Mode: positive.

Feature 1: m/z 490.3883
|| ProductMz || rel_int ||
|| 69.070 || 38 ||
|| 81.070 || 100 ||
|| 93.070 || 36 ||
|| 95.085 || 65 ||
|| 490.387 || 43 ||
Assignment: Composition C30H52NO4+; not identified further. (p = 0.95).

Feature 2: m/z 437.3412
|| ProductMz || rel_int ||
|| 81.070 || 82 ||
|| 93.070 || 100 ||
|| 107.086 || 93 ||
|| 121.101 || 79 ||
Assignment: Composition C30H45O2+; not identified further. (p = 0.98).

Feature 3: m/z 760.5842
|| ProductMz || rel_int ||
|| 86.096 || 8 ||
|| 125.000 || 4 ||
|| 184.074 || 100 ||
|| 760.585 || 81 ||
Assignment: Ion C42H83NO8P+, likely [M+H]+ of C42H82NO8P; structure open. Likely class: Glycerophospholipids. (p = 0.94).

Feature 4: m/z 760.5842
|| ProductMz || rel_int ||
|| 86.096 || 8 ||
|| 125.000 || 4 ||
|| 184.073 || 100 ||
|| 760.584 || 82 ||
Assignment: Fragments: 184.073 C5H15NO4P+, 86.096 C5H12N+. Ion C42H83NO8P+, likely [M+H]+ of C42H82NO8P; structure open. Likely class: Glycerophospholipids. (p = 0.94).

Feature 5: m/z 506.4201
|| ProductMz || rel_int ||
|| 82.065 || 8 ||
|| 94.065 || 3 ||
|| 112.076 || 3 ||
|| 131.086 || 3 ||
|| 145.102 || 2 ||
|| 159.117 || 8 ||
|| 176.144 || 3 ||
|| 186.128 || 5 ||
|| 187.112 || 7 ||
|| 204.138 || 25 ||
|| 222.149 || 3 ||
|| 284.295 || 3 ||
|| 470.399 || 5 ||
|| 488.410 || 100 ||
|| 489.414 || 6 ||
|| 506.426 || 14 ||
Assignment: Ion formula probably C31H56NO4+. (p = 0.88).

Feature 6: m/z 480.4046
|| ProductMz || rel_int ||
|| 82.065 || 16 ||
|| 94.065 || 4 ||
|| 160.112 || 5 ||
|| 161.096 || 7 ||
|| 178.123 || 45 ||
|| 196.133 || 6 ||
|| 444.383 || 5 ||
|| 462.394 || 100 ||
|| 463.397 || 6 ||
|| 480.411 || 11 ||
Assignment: Main product ions: 462.394 C29H52NO3+, 178.123 C11H16NO+, 82.065 C5H8N+. Composition C29H54NO4+; not identified further. (p = 0.93).

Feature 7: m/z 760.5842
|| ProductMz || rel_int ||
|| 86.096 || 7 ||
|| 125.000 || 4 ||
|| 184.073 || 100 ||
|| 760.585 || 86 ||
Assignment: Ion C42H83NO8P+, likely [M+H]+ of C42H82NO8P; structure open. Likely class: Glycerophospholipids. (p = 0.94).

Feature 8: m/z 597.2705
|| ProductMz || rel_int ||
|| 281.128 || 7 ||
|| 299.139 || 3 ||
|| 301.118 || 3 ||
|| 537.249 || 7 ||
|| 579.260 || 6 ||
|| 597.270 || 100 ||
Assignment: Composition C34H37N4O6+; not identified further. Likely class: Tetrapyrroles and derivatives. (p = 0.97).

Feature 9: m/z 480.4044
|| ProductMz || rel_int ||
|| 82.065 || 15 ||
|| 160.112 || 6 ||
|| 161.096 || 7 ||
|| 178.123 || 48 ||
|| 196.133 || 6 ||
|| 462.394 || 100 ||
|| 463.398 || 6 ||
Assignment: Composition C29H54NO4+; not identified further. (p = 0.93).

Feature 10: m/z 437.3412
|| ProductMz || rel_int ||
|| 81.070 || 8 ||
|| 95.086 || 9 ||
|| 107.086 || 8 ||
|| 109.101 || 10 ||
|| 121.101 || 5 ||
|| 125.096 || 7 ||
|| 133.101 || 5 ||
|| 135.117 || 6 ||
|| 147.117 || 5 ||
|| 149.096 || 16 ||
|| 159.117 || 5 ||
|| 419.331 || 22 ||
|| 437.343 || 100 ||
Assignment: Assigned ions: 419.331 C30H43O+, 149.096 C10H13O+. Composition C30H45O2+; not identified further. Likely class: Steroids and steroid derivatives. (p = 1.00).

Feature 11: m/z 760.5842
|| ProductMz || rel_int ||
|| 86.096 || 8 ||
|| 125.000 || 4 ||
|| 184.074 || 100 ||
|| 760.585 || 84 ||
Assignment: Ion C42H83NO8P+, likely [M+H]+ of C42H82NO8P; structure open. Likely class: Glycerophospholipids. (p = 0.94).

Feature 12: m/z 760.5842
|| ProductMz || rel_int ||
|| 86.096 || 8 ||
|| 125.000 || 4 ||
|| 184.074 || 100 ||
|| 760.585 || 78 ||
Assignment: Fragment formulas: 184.074 C5H15NO4P+, 125.000 C2H6O4P+, 86.096 C5H12N+. Ion C42H83NO8P+, likely [M+H]+ of C42H82NO8P; structure open. Likely class: Glycerophospholipids. (p = 0.94).

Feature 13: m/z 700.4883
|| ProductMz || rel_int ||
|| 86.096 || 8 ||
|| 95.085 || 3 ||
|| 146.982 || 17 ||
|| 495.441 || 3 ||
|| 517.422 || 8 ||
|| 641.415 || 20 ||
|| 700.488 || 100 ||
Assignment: Lipid PC 28:0 (C36H72NO8P, [M+Na]+), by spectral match. Sum composition; the individual chains are not resolved. (phosphatidylcholine).

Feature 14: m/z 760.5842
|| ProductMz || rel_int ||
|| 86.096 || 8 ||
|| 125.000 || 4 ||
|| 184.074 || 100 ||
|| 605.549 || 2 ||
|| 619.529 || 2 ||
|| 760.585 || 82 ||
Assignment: Lipid: PC 34:1 (C42H82NO8P, [M+H]+).

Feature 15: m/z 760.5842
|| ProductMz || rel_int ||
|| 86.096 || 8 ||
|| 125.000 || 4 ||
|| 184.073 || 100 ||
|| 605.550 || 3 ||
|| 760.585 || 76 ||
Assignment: Main product ions: 184.073 C5H15NO4P+, 86.096 C5H12N+. Ion C42H83NO8P+, likely [M+H]+ of C42H82NO8P; structure open. Likely class: Glycerophospholipids. (p = 0.94).

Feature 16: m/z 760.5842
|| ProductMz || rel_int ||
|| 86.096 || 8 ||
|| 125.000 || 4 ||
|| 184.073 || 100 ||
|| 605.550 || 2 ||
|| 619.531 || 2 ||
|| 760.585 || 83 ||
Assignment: Peaks explained: 184.073 C5H15NO4P+, 86.096 C5H12N+. Lipid: PC 34:1 (C42H82NO8P, [M+H]+).

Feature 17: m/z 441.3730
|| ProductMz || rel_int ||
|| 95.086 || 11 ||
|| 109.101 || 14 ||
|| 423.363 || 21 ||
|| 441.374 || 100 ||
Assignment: Composition C30H49O2+; not identified further. (p = 0.99).

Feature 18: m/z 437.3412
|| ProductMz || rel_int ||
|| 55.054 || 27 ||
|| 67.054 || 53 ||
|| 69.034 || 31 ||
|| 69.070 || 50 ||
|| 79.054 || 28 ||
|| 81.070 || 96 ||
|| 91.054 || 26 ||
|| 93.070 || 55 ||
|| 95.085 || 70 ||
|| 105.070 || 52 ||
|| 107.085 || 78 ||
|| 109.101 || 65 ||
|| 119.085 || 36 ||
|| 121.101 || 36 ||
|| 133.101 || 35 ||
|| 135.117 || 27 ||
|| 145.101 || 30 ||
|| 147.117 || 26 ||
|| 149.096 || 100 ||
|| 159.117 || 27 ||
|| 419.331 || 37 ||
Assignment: No confident match or formula.

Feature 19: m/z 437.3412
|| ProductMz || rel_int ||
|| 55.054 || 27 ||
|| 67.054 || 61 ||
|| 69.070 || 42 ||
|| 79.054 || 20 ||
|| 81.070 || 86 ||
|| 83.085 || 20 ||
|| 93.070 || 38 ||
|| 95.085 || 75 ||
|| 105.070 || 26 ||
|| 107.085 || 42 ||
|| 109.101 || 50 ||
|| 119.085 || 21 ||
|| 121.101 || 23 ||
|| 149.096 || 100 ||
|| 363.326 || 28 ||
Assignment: Main product ions: 149.096 C10H13O+, 95.085 C7H11+, 81.070 C6H9+. Composition C30H45O2+; not identified further. (p = 0.97).
Possible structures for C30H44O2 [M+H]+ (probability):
- triaconta-4,15,26-trien-1,29-diyne-3,28-dione, C#CC(=O)C=CCCCCCCCCCC=CCCCCCCCCCC=CC(=O)C#C 0.10
- triaconta-4,17,27-trien-1,14,29-triyne-3,26-diol, C#CC=CC(O)CCCCCCCC=CCC#CCCCCCCCCC=CC(O)C#C 0.05
- something else 0.85

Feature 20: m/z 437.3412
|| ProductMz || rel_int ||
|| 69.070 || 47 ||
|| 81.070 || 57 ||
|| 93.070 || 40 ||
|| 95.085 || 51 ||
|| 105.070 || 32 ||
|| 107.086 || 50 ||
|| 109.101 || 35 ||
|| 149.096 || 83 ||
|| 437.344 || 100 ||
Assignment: Composition C30H45O2+; not identified further. (p = 0.99).

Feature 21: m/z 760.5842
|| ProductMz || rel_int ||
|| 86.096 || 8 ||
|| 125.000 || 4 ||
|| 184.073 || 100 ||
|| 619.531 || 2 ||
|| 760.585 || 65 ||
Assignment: Assigned ions: 184.073 C5H15NO4P+, 86.096 C5H12N+. Ion C42H83NO8P+, likely [M+H]+ of C42H82NO8P; structure open. Likely class: Glycerophospholipids. (p = 0.94).

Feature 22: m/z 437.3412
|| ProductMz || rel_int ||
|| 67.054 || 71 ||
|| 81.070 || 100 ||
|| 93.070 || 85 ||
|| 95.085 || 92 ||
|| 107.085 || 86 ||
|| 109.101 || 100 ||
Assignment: Composition C30H45O2+; not identified further. (p = 1.00).

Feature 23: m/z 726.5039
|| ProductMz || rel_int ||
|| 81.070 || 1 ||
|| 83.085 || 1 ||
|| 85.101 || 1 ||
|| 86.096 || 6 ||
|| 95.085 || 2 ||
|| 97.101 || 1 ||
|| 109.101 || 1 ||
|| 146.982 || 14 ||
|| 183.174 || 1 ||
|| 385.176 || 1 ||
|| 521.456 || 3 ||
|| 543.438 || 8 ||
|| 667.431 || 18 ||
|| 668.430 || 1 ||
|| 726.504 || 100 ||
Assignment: Assigned ions: 667.431 C35H65NaO8P+, 543.438 C33H60NaO4+, 146.982 C2H5NaO4P+, 86.096 C5H12N+. [M+Na]+ of PC 30:1, C38H74NO8P. (p = 0.94).

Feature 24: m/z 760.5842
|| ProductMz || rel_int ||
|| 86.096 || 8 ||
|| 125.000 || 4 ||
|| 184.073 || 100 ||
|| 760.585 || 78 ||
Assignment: Main product ions: 184.073 C5H15NO4P+, 86.096 C5H12N+. Ion C42H83NO8P+, likely [M+H]+ of C42H82NO8P; structure open. Likely class: Glycerophospholipids. (p = 0.94).

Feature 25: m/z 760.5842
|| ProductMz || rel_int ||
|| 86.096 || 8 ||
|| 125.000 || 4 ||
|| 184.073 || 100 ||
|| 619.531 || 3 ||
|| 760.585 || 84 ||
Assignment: Ion C42H83NO8P+, likely [M+H]+ of C42H82NO8P; structure open. Likely class: Glycerophospholipids. (p = 0.94).
